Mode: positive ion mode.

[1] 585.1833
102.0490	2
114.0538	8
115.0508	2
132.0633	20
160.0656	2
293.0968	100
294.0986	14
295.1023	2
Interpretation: The ion is C20H33N4O16+. Class: Carboxylic acids and derivatives. Confidence 0.98. Elutes at 2.2 min.
Assigned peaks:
293.0968 C10H17N2O8+
114.0538 C5H8NO2+

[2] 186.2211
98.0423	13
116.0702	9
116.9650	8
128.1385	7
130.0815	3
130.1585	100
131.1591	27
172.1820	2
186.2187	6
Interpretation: The ion is C12H28N+. Class: Organonitrogen compounds. Confidence 0.92. Elutes at 9.2 min.
Assigned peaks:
186.2187 C12H28N+ precursor
130.1585 C8H20N+ loss of C4H8

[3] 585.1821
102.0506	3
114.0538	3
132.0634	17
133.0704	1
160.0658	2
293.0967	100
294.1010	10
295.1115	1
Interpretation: The ion is C20H33N4O16+. Class: Carboxylic acids and derivatives. Confidence 0.98. Elutes at 1.7 min.
Assigned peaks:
293.0967 C10H17N2O8+

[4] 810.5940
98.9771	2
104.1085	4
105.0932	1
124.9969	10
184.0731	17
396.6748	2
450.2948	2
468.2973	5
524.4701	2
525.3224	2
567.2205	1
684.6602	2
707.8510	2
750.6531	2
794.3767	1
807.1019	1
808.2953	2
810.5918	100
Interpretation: Fragments are those of a phosphatidylcholine. Mass fits PC 38:4, C46H84NO8P, as [M+H]+. Elutes at 9.0 min.
Assigned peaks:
810.5918 C46H85NO8P+ precursor
468.2973 C26H45O5P+•
450.2948 C22H45NO6P+
184.0731 C5H15NO4P+

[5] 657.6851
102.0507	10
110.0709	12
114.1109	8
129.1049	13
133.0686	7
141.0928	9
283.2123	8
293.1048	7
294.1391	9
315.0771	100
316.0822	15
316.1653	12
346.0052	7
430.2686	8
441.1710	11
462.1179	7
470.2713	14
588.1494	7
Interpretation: Unknown. Elutes at 7.0 min.

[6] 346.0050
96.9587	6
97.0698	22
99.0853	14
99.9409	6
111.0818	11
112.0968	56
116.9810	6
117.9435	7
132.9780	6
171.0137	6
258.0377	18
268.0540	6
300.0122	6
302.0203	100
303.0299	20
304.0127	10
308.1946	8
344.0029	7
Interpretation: Unassigned. Elutes at 5.1 min.

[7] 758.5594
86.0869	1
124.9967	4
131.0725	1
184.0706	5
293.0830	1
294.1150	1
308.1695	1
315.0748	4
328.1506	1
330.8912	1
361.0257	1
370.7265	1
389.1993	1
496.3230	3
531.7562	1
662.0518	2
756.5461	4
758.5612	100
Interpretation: phosphatidylcholine; PC 34:2; C42H80NO8P; [M+H]+. Elutes at 7.7 min.
Assigned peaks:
758.5612 C42H81NO8P+ precursor
131.0725 C9H9N+•

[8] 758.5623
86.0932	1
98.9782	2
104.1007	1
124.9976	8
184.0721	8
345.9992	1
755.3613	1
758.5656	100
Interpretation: Lipid: PC 34:2 (C42H80NO8P, [M+H]+). Elutes at 8.2 min.
Assigned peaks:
758.5656 C42H81NO8P+ precursor
184.0721 C5H15NO4P+

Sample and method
Organism: Homo sapiens
MS platform: micrOTOF-Q II
Dataset: Study on the metabolomics and lipidomics approach of cells infected by SARS-CoV-2 virus
Keywords: mass spectrometry, metabolomics, lipidomics, SARS-CoV-2
